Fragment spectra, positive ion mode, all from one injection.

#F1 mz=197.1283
197.127 | 0.10 <C10H17N2O2+ precursor>
180.121 | 0.03
179.119 | 0.12
161.107 | 0.07 <C10H13N2+ (2 H2O lost)>
159.089 | 0.02
153.105 | 0.03
151.123 | 0.04
150.115 | 0.05
149.107 | 0.19 <C9H13N2+ (CH4O2 lost)>
146.081 | 0.03
138.110 | 0.08
138.072 | 0.03
137.107 | 1.00 <C8H13N2+ (C2H4O2 lost)>
136.099 | 0.30 <C8H12N2+•>
135.092 | 0.20 <C8H11N2+ (C2H6O2 lost)>
124.098 | 0.03
123.091 | 0.06 <C7H11N2+ (C3H6O2 lost)>
122.083 | 0.07
121.076 | 0.02
96.081 | 0.02
94.064 | 0.03
-> Ion formula C10H17N2O2+; adduct and structure open. Confidence 1.00. Observed at 0.9 min.

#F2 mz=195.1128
195.112 | 0.12 <C10H15N2O2+ precursor>
177.103 | 0.07 <C10H13N2O+ (H2O lost)>
159.091 | 0.05 <C10H11N2+ (2 H2O lost)>
150.112 | 0.04
149.106 | 0.23 <C9H13N2+ (CH2O2 lost)>
148.097 | 0.04
147.092 | 0.17 <C9H11N2+ (CH4O2 lost)>
137.100 | 0.02
136.096 | 0.09
136.050 | 0.02
135.091 | 1.00 <C8H11N2+ (C2H4O2 lost)>
135.040 | 0.03
134.083 | 0.05
132.068 | 0.03
118.065 | 0.04 <C8H8N+ (C2H7NO2 lost)>
109.077 | 0.02
107.049 | 0.05 <C7H7O+ (C3H8N2O lost)>
80.049 | 0.02
-> Likely formula C10H14N2O2 ([M+H]+, ion C10H15N2O2+). Confidence 0.88. Observed at 2.5 min.

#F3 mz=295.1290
295.127 | 0.38 <C14H19N2O5+ precursor>
254.123 | 0.11
253.119 | 1.00 <C12H17N2O4+ (C2H2O lost)>
236.110 | 0.12
235.107 | 0.56 <C12H15N2O3+ (C2H4O2 lost)>
217.099 | 0.34
207.112 | 0.13 <C11H15N2O2+ (C3H4O3 lost)>
205.098 | 0.27 <C11H13N2O2+ (C3H6O3 lost)>
199.086 | 0.25 <C12H11N2O+ (C2H8O4 lost)>
193.097 | 0.48 <C10H13N2O2+>
189.102 | 0.41 <C11H13N2O+>
188.094 | 0.13 <C11H12N2O+•>
187.086 | 0.34 <C11H11N2O+>
177.099 | 0.11
175.086 | 0.69 <C10H11N2O+>
171.090 | 0.19
161.106 | 0.17 <C10H13N2+>
160.098 | 0.12 <C10H12N2+•>
159.090 | 0.58
158.082 | 0.10
157.078 | 0.25
148.098 | 0.11 <C9H12N2+•>
147.091 | 0.41 <C9H11N2+>
146.085 | 0.25 <C9H10N2+•>
145.075 | 0.21 <C9H9N2+>
133.078 | 0.14
130.065 | 0.22 <C9H8N+>
121.077 | 0.11
-> Likely formula C14H18N2O5 ([M+H]+, ion C14H19N2O5+). Confidence 0.96. Observed at 3.3 min.

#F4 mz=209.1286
209.129 | 0.15 <C11H17N2O2+ precursor>
191.116 | 0.07
179.119 | 0.04
173.108 | 0.07 <C11H13N2+ (2 H2O lost)>
163.123 | 0.29 <C10H15N2+ (CH2O2 lost)>
162.105 | 0.04
161.107 | 0.26 <C10H13N2+ (CH4O2 lost)>
161.087 | 0.04
151.123 | 0.05 <C9H15N2+ (C2H2O2 lost)>
150.112 | 0.12
149.108 | 1.00 <C9H13N2+ (C2H4O2 lost)>
149.063 | 0.05
148.097 | 0.08
146.085 | 0.10 <C9H10N2+•>
135.091 | 0.06 <C8H11N2+ (C3H6O2 lost)>
134.084 | 0.09
121.082 | 0.06
120.081 | 0.52 <C8H10N+ (C3H7NO2 lost)>
107.074 | 0.04
103.055 | 0.09 <C8H7+>
-> Ion formula C11H17N2O2+; adduct and structure open. Confidence 1.00. Observed at 3.5 min.

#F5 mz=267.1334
249.124 | 0.06 <C13H17N2O3+ (H2O lost)>
225.122 | 0.10 <C11H17N2O3+ (C2H2O lost)>
208.113 | 0.08
207.114 | 0.56 <C11H15N2O2+ (C2H4O2 lost)>
202.086 | 0.08 <C12H12NO2+ (CH7NO2 lost)>
189.105 | 0.07
161.108 | 0.17 <C10H13N2+>
159.090 | 0.05
148.095 | 0.09
147.092 | 1.00 <C9H11N2+>
120.080 | 0.17 <C8H10N+>
103.053 | 0.04
-> Likely formula C13H18N2O4 ([M+H]+, ion C13H19N2O4+). Confidence 0.78. Observed at 3.5 min.

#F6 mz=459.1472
242.071 | 0.11
241.068 | 1.00 <C9H14NaO6+>
181.046 | 0.18 <C7H10NaO4+>
159.064 | 0.06 <C7H11O4+>
-> Ion formula C18H28NaO12+; adduct and structure open. Confidence 0.96. Observed at 3.7 min.

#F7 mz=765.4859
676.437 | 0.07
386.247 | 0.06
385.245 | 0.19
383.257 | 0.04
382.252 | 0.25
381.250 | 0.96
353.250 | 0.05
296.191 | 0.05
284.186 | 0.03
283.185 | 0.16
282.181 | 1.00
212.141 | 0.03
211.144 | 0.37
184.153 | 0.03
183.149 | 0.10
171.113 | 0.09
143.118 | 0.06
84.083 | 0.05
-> Unknown. Observed at 4.3 min.

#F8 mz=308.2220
308.222 | 1.00 <C18H30NO3+ precursor>
292.217 | 0.02
291.215 | 0.14
290.211 | 0.82 <C18H28NO2+ (H2O lost)>
263.218 | 0.02
262.217 | 0.14 <C17H28NO+ (CH2O2 lost)>
192.138 | 0.04 <C12H18NO+>
180.135 | 0.02
179.130 | 0.13 <C11H17NO+•>
178.123 | 0.02
136.075 | 0.05 <C8H10NO+>
123.067 | 0.02
122.059 | 0.05 <C7H8NO+>
-> Likely formula C18H29NO3 ([M+H]+, ion C18H30NO3+). Class: Pyridines and derivatives. Confidence 1.00. Observed at 4.7 min.

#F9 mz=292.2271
292.227 | 1.00 <C18H30NO2+ precursor>
275.216 | 0.12
274.217 | 0.60 <C18H28NO+ (H2O lost)>
247.225 | 0.03
246.222 | 0.16 <C17H28N+ (CH2O2 lost)>
176.144 | 0.07 <C12H18N+>
164.139 | 0.04
163.136 | 0.07 <C11H17N+•>
134.099 | 0.03
120.081 | 0.13 <C8H10N+>
-> Likely formula C18H29NO2 ([M+H]+, ion C18H30NO2+). Confidence 0.99. Observed at 4.7 min.

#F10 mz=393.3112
393.311 | 0.62 <C23H41N2O3+ precursor>
377.306 | 0.03
376.304 | 0.24
375.301 | 1.00 <C23H39N2O2+ (H2O lost)>
278.197 | 0.04
277.190 | 0.17 <C16H25N2O2+>
150.112 | 0.04
149.106 | 0.13
-> Ion formula C23H41N2O3+; adduct and structure open. Confidence 0.99. Observed at 5.2 min.

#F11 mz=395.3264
395.327 | 0.59 <C23H43N2O3+ precursor>
393.309 | 0.13
379.315 | 0.04
378.322 | 0.22
377.316 | 1.00 <C23H41N2O2+ (H2O lost)>
376.305 | 0.03
375.300 | 0.11
359.304 | 0.08 <C23H39N2O+ (2 H2O lost)>
279.206 | 0.21 <C16H27N2O2+>
179.154 | 0.04
151.123 | 0.15 <C9H15N2+>
-> Ion formula C23H43N2O3+; adduct and structure open. Confidence 0.96. Observed at 5.4 min.

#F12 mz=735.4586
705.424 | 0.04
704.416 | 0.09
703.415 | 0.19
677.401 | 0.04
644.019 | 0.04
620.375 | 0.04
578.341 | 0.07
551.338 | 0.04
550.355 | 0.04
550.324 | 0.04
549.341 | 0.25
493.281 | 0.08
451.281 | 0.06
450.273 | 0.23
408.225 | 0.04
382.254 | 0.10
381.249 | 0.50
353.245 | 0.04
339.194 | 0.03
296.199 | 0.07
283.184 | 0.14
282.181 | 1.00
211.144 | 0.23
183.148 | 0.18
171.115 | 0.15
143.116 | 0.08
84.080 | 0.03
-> Unknown. Observed at 5.8 min.

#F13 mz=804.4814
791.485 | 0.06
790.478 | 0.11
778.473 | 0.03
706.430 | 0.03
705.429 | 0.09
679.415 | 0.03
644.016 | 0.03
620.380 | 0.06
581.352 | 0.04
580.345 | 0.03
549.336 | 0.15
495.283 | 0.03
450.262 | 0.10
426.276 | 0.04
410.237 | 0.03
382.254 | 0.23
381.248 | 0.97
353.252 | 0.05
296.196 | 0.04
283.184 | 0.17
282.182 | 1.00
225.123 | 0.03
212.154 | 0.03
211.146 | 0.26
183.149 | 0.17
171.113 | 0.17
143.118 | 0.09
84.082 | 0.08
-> No confident match or formula. Observed at 5.8 min.

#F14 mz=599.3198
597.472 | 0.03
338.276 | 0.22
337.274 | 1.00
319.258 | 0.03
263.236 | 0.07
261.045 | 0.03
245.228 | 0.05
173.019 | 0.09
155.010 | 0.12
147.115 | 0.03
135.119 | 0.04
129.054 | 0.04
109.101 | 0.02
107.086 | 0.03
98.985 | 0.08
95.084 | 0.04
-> No confident match or formula. Observed at 6.7 min.

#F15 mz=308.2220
293.209 | 0.05
290.210 | 0.23 <C18H28NO2+ (H2O lost)>
272.203 | 0.04
262.217 | 0.11 <C17H28NO+ (CH2O2 lost)>
193.143 | 0.05
192.138 | 0.49 <C12H18NO+>
165.111 | 0.07
164.106 | 1.00 <C10H14NO+>
138.128 | 0.06 <C9H16N+>
125.094 | 0.04
122.060 | 0.05 <C7H8NO+>
107.082 | 0.03
-> Likely formula C18H29NO3 ([M+H]+, ion C18H30NO3+). Confidence 0.99. Observed at 6.8 min.
Chance of each structure for C18H29NO3 [M+H]+: CCCCCc1ccc(C(=O)CCCCCCCC(=O)O)[nH]1 (in silico): 0.15; other: 0.85

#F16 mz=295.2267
277.214 | 0.18 <C18H29O2+ (H2O lost)>
179.141 | 0.27
163.110 | 0.29
161.131 | 0.25 <C12H17+>
153.126 | 0.26
151.112 | 1.00 <C10H15O+>
147.116 | 0.14 <C11H15+>
145.101 | 0.12 <C11H13+>
135.116 | 0.16 <C10H15+>
133.099 | 0.22
129.071 | 0.10
121.101 | 0.10 <C9H13+>
119.085 | 0.24 <C9H11+>
117.072 | 0.11
109.102 | 0.32 <C8H13+>
109.065 | 0.10 <C7H9O+>
107.085 | 0.29 <C8H11+>
105.070 | 0.30 <C8H9+>
99.080 | 0.12 <C6H11O+>
97.066 | 0.12
95.085 | 0.34 <C7H11+>
95.049 | 0.11 <C6H7O+>
93.070 | 0.16 <C7H9+>
91.054 | 0.31 <C7H7+>
83.052 | 0.10
81.070 | 0.23 <C6H9+>
81.034 | 0.11
79.055 | 0.24 <C6H7+>
-> Ion formula C18H31O3+; adduct and structure open. Confidence 1.00. Observed at 7.3 min.

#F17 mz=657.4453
642.430 | 0.04
641.421 | 0.21
640.415 | 0.45 <C33H58N3O9+ (NH3 lost)>
528.339 | 0.17
527.334 | 0.31
445.288 | 0.04
428.285 | 0.06
427.280 | 0.23 <C22H39N2O6+>
414.242 | 0.06
327.229 | 0.03 <C17H31N2O4+>
315.205 | 0.04 <C19H27N2O2+>
314.197 | 0.32 <C16H28NO5+>
299.236 | 0.03
215.146 | 0.10
214.144 | 0.67 <C11H20NO3+>
197.140 | 0.09
196.133 | 1.00 <C11H18NO2+>
196.095 | 0.03
186.149 | 0.11 <C10H20NO2+>
184.069 | 0.03
86.098 | 0.04
-> Putatively Enniatin B (C33H57N3O9, [M+NH4]+): CC(C)C1OC(=O)C(C(C)C)N(C)C(=O)C(C(C)C)OC(=O)C(C(C)C)N(C)C(=O)C(C(C)C)OC(=O)C(C(C)C)N(C)C1=O. Compound class: Organic acids and derivatives / Peptidomimetics. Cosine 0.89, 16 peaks. Observed at 7.9 min.

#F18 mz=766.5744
766.574 | 0.11 <C44H81NO7P+ precursor>
628.541 | 0.04
627.536 | 0.13 <C41H71O4+>
341.304 | 0.03
185.077 | 0.05
184.073 | 1.00 <C5H15NO4P+>
-> ether phosphatidylcholine; PC O-36:5; C44H80NO7P; [M+H]+. Observed at 8.3 min.

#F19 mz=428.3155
289.116 | 0.06
285.229 | 0.04
167.087 | 0.07
166.087 | 0.43 <C9H12NO2+>
149.060 | 0.07 <C9H9O2+>
121.082 | 0.05
120.080 | 1.00 <C8H10N+>
103.053 | 0.04
-> Lipid FA 18:2 amide of phenylalanine (C27H41NO3, [M+H]+), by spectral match. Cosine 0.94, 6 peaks. Observed at 8.6 min.

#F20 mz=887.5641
629.542 | 0.10
628.538 | 0.48
627.534 | 1.00 <C41H71O4+>
342.310 | 0.09
341.306 | 0.34 <C21H41O3+>
269.225 | 0.03
267.270 | 0.03
203.180 | 0.05 <C15H23+>
133.101 | 0.03
95.086 | 0.02
-> Likely formula C47H83O13P ([M+H]+, ion C47H84O13P+). Class: Glycerophospholipids. Confidence 0.99. Observed at 8.7 min.

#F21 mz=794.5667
792.592 | 0.14
655.556 | 0.03
654.552 | 0.14
653.554 | 0.28
185.078 | 0.06
184.073 | 1.00 <C5H15NO4P+>
-> Ion formula C45H81NO8P+; adduct and structure open. Class: Glycerophospholipids. Confidence 0.99. Observed at 9.0 min.

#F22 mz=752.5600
612.550 | 0.03
611.542 | 0.09 <C41H71O3+>
466.331 | 0.03
393.297 | 0.03
392.294 | 0.17
389.307 | 0.08
363.278 | 0.03
362.278 | 0.18
361.274 | 0.65 <C23H37O3+>
330.278 | 0.03
307.300 | 0.09 <C21H39O+>
294.317 | 0.06
269.229 | 0.03
203.178 | 0.07 <C15H23+>
184.073 | 1.00 <C5H15NO4P+>
147.118 | 0.03
145.099 | 0.03
135.117 | 0.02
133.100 | 0.03
129.054 | 0.03
121.100 | 0.04 <C9H13+>
119.085 | 0.03
109.099 | 0.02
107.084 | 0.03
105.070 | 0.03
95.085 | 0.03
93.069 | 0.02
86.097 | 0.02
-> Ion formula C43H79NO7P+; adduct and structure open. Class: Glycerophospholipids. Confidence 0.99. Observed at 9.1 min.

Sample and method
Source given for the study: food metagenome
MS platform: maXis
Preparation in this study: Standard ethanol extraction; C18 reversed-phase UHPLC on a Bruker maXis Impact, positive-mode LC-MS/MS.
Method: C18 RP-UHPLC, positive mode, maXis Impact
Extract: ethanol
Dataset: GFOP - Food - Plate10 complex condiments
